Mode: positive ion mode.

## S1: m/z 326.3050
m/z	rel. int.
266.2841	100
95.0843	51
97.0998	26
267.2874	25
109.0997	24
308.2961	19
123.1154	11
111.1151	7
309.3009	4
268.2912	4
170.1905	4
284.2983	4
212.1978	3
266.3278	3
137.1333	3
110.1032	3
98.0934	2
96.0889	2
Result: Fragment formulas: 266.2841 C18H36N+, 95.0843 C7H11+. Ion formula probably C20H40NO2+. Confidence 0.79. Retention time: 12.2 min.

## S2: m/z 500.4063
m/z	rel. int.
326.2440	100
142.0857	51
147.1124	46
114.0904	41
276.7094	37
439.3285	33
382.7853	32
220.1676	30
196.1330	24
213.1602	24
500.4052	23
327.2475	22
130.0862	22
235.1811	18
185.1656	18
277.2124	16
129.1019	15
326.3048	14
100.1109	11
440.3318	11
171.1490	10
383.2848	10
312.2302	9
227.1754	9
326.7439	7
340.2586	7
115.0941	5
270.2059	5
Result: Main product ions: 326.2440 C17H32N3O3+, 220.1676 C14H22NO+, 196.1330 C11H18NO2+, 147.1124 C6H15N2O2+, 142.0857 C7H12NO2+, 114.0904 C6H12NO+. Likely formula C27H53N3O5 ([M+H]+, ion C27H54N3O5+). Confidence 0.93. Retention time: 9.3 min.

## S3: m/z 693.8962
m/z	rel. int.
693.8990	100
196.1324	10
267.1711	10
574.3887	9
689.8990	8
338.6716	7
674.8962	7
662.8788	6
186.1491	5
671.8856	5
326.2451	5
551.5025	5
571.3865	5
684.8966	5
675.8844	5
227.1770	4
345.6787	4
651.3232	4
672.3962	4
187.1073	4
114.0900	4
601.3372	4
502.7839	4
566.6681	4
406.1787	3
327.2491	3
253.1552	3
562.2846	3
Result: Not annotated. Retention time: 10.1 min.

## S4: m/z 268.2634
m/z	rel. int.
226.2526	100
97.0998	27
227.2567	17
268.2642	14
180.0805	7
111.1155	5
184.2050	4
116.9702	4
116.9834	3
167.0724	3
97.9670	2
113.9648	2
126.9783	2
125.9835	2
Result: Fragments: 226.2526 C15H32N+, 111.1155 C8H15+, 97.0998 C7H13+. The ion is C17H34NO+. Confidence 0.98. Retention time: 11.2 min.
Candidates for C17H33NO [M+H]+, with the chance of each: CCCCC=CCCCCCCCCCNC(C)=O (in silico) (10%) | none of these (90%)

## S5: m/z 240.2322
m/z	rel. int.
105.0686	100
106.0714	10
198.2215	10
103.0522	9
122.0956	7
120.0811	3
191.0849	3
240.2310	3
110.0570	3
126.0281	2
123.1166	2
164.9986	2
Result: The ion is C15H30NO+. Confidence 0.94. Retention time: 9.9 min.

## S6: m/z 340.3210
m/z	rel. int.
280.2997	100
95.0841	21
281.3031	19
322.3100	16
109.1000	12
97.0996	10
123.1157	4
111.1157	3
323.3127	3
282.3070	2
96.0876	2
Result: Likely formula C21H41NO2 ([M+H]+, ion C21H42NO2+). Confidence 0.97. Retention time: 12.6 min.

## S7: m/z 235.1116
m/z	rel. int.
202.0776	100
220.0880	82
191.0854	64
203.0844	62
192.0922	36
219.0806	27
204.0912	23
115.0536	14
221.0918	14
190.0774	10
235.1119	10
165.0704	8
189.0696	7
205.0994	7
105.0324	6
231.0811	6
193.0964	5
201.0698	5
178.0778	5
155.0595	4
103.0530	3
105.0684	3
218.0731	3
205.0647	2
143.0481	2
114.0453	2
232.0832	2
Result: Assigned ions: 219.0806 C16H11O+, 203.0844 C16H11+, 191.0854 C15H11+. The ion is C17H15O+. Confidence 1.00. Retention time: 9.6 min.

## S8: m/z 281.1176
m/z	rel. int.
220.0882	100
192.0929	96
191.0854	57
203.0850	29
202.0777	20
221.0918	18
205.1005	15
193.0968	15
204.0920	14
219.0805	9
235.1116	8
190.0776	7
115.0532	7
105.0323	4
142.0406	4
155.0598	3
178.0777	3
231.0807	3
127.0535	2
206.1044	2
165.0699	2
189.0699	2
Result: Fragment formulas: 219.0805 C16H11O+, 205.1005 C16H13+, 203.0850 C16H11+, 191.0854 C15H11+. xenofuranone, C18H16O3, [M+H]+, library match (level 2). SMILES COC1=C(c2ccccc2)C(Cc2ccccc2)OC1=O. Compound class: Organoheterocyclic compounds > Dihydrofurans. Retention time: 9.6 min.

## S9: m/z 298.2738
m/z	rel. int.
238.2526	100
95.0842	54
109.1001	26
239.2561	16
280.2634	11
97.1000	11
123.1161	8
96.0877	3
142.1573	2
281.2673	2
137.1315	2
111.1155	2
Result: Likely formula C18H35NO2 ([M+H]+, ion C18H36NO2+). Confidence 0.73. Retention time: 10.9 min.
Candidates for C18H35NO2 [M+H]+, with the chance of each: CC(=O)NCCCCCCCC=CCCCCCCCO (in silico) (12%) | C=CCCCCCCCCCCCC(O)C(C)NC(C)=O (in silico) (3%) | none of these (85%)

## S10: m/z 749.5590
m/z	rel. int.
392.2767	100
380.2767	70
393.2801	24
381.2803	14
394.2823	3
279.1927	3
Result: Unassigned. Retention time: 11.0 min.

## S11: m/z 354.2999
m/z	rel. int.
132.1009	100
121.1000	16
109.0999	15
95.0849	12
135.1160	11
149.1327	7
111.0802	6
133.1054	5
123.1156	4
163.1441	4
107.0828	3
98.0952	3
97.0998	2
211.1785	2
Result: Assigned ions: 132.1009 C6H14NO2+, 121.1000 C9H13+. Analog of FA 15:1 amide of valine; mass difference +14.0157, +CH2. Likely C21H39NO3, observed as [M+H]+. Likely change: one more CH2 (methylated form or homolog). The scaffold is a hypothesis. Retention time: 12.2 min.

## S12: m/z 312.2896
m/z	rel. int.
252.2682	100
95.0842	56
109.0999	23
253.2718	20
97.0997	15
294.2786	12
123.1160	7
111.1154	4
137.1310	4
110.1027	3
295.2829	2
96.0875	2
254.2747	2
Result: Fragments: 252.2682 C17H34N+, 95.0842 C7H11+. Best formula C19H37NO2 as [M+H]+; not identified further. Retention time: 11.7 min.

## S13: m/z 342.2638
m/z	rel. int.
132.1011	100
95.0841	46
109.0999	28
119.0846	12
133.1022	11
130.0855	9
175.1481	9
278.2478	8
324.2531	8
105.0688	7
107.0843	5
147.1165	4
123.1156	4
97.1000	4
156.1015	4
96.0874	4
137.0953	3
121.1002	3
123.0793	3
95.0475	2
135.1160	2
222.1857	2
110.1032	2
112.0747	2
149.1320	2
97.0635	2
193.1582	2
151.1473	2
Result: Ion formula probably C19H36NO4+. Confidence 0.75. Retention time: 9.8 min.

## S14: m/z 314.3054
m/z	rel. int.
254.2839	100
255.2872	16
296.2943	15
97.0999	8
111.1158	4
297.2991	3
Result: Assigned ions: 296.2943 C19H38NO+, 254.2839 C17H36N+, 97.0999 C7H13+. Likely formula C19H39NO2 ([M+H]+, ion C19H40NO2+). Class: Carboxylic acids and derivatives. Confidence 0.99. Retention time: 12.4 min.
Candidates for C19H39NO2 [M+H]+, with the chance of each: CCCCCCCCCCCCCCC(O)C(C)NC(C)=O (in silico) (10%) | none of these (90%)

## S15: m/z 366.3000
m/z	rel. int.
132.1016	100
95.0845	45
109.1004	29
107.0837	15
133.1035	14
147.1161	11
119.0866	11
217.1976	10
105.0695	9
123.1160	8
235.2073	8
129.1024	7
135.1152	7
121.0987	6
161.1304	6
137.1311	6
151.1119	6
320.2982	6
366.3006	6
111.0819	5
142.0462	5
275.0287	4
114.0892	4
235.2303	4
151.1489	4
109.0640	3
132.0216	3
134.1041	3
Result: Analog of FA 16:2 amide of alanine; mass difference +42.0470, +C3H6. That gives C22H39NO3 ([M+H]+). The formula is firmer than the structure. Retention time: 11.3 min.

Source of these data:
Organism or sample type: Photorhabdus or Xenorhabdus
Acquired on: impact
Preparation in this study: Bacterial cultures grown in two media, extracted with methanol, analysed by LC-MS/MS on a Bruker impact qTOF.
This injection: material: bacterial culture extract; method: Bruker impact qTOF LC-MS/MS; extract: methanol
Project: PhotoXeno Thai screen
MassIVE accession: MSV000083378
